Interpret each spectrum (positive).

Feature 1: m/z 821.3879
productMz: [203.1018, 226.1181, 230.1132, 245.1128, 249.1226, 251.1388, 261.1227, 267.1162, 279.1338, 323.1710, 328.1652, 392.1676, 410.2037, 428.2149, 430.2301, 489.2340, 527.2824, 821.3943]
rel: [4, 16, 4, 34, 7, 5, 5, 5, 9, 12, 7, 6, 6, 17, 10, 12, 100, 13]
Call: No confident match or formula. Retention time: 230 s.

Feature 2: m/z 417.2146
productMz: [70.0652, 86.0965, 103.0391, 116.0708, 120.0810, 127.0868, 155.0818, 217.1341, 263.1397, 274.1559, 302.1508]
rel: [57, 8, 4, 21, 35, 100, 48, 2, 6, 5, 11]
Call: Likely formula C21H28N4O5 ([M+H]+, ion C21H29N4O5+). Retention time: 231 s.
Fragment ions: 302.1508: C16H20N3O3+ loss of C5H9NO2; 274.1559: C15H20N3O2+ loss of C6H9NO3; 263.1397: C14H19N2O3+ loss of C7H10N2O2; 155.0818: C7H11N2O2+; 127.0868: C6H11N2O+; 120.0810: C8H10N+; 116.0708: C5H10NO2+; 86.0965: C5H12N+; 70.0652: C4H8N+
Chance of each structure for C21H28N4O5 [M+H]+: NCC(=O)N1CCCC1C(=O)NC(Cc1ccccc1)C(=O)N1CCCC1C(=O)O (in silico), p=0.21; other, p=0.79

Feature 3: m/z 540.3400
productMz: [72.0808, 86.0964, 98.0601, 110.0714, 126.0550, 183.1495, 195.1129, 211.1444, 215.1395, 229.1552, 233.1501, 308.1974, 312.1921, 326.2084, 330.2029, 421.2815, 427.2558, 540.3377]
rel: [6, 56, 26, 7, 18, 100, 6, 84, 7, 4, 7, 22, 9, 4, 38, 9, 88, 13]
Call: Likely formula C26H45N5O7 ([M+H]+, ion C26H46N5O7+). Likely class: Polypeptides. Retention time: 232 s.
Fragment ions: 540.3377: C26H46N5O7+ (precursor); 427.2558: C20H35N4O6+ loss of C6H11NO; 421.2815: C22H37N4O4+ loss of C4H9NO3; 330.2029: C15H28N3O5+; 326.2084: C16H28N3O4+; 312.1921: C15H26N3O4+; 308.1974: C16H26N3O3+; 233.1501: C10H21N2O4+; 229.1552: C11H21N2O3+; 215.1395: C10H19N2O3+; 211.1444: C11H19N2O2+; 195.1129: C10H15N2O2+; 183.1495: C10H19N2O+; 126.0550: C6H8NO2+; 110.0714: C5H8N3+; 98.0601: C5H8NO+; 86.0964: C5H12N+; 72.0808: C4H10N+
Chance of each structure for C26H45N5O7 [M+H]+: CCC(C)C(N)C(=O)N1CCCC1C(=O)N1CCCC1C(=O)NC(CC(C)C)C(=O)NC(C(=O)O)C(C)O, p=0.46; CCC(C)C(N)C(=O)N1CCCC1C(=O)N1CCCC1C(=O)NC(C(=O)NC(C(=O)O)C(C)O)C(C)CC (in silico), p=0.04; CC(C)CC(N)C(=O)N1CCCC1C(=O)N1CCCC1C(=O)NC(CC(C)C)C(=O)NC(C(=O)O)C(C)O (in silico), p=0.03; other, p=0.47

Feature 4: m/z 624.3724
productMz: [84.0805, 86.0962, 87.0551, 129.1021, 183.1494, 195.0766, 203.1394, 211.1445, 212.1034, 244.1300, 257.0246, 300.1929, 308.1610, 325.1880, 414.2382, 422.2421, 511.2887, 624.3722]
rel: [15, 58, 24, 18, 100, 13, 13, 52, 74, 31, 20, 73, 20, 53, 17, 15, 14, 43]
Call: Likely formula C29H49N7O8 ([M+H]+, ion C29H50N7O8+). Likely class: Polypeptides. Retention time: 232 s.
Fragment ions: 624.3722: C29H50N7O8+ (precursor); 511.2887: C23H39N6O7+ loss of C6H11NO; 422.2421: C22H34N2O6+•; 414.2382: C23H32N3O4+; 325.1880: C15H25N4O4+; 212.1034: C9H14N3O3+; 211.1445: C11H19N2O2+; 203.1394: C9H19N2O3+; 195.0766: C9H11N2O3+; 183.1494: C10H19N2O+; 129.1021: C6H13N2O+; 87.0551: C3H7N2O+; 86.0962: C5H12N+; 84.0805: C5H10N+

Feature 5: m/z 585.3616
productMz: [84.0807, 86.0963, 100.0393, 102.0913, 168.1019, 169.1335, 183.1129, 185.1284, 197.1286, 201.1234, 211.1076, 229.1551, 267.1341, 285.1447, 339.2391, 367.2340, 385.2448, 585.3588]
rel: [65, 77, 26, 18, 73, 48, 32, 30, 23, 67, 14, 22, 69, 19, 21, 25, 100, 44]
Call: Likely formula C27H48N6O8 ([M+H]+, ion C27H49N6O8+). Likely class: Macrolactams. Retention time: 232 s.
Fragment ions: 585.3588: C27H49N6O8+ (precursor); 385.2448: C18H33N4O5+; 285.1447: C13H21N2O5+; 267.1341: C13H19N2O4+; 229.1551: C11H21N2O3+; 211.1076: C10H15N2O3+; 201.1234: C9H17N2O3+; 197.1286: C10H17N2O2+; 185.1284: C9H17N2O2+; 183.1129: C9H15N2O2+; 169.1335: C9H17N2O+; 168.1019: C9H14NO2+; 102.0913: C5H12NO+; 100.0393: C4H6NO2+; 86.0963: C5H12N+; 84.0807: C5H10N+
Chance of each structure for C27H48N6O8 [M+H]+: dehydroxynocardamine, O=C1CCC(O)=NCCCCCN=C(O)CCC(O)=NCCCCCN(O)C(=O)CCC(O)=NCCCCCN1O, p=0.30; O=C1CCC(=O)NCCCCCN(O)C(=O)CCC(=O)NCCCCCNC(=O)CCC(=O)N(O)CCCCCN1 (in silico), p=0.09; other, p=0.61

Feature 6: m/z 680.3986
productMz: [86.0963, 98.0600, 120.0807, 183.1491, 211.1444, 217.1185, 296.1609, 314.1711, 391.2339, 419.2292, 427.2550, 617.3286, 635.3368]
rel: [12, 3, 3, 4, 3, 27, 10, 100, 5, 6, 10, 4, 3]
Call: Unknown. Retention time: 233 s.

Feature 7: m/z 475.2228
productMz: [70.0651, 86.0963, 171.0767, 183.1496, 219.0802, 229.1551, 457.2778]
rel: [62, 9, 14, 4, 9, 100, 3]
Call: Composition C20H35N4O7S+; not identified further. Retention time: 235 s.
Fragment ions: 229.1551: C11H21N2O3+; 183.1496: C10H19N2O+; 171.0767: C7H11N2O3+; 86.0963: C5H12N+; 70.0651: C4H8N+

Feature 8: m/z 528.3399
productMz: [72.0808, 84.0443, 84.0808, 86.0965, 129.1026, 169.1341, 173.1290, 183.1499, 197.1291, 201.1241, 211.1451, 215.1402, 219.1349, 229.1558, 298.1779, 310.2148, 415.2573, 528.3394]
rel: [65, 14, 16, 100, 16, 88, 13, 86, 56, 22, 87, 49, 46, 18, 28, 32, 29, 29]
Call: Composition C25H46N5O7+; not identified further. Another ion of the same compound would help confirm this. Retention time: 236 s.
Fragment ions: 528.3394: C25H46N5O7+ (precursor); 310.2148: C18H30O4+•; 298.1779: C16H26O5+•; 219.1349: C9H19N2O4+; 211.1451: C11H19N2O2+; 201.1241: C9H17N2O3+; 197.1291: C10H17N2O2+; 183.1499: C10H19N2O+; 173.1290: C8H17N2O2+; 169.1341: C9H17N2O+; 129.1026: C6H13N2O+; 86.0965: C5H12N+; 84.0808: C5H10N+; 84.0443: C4H6NO+; 72.0808: C4H10N+

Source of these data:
Organism or sample type: Escherichia coli
Mass spectrometer: Orbitrap ID-X
Run details: method: Orbitrap ID-X LC-MS/MS; extract: XAD resin
Study: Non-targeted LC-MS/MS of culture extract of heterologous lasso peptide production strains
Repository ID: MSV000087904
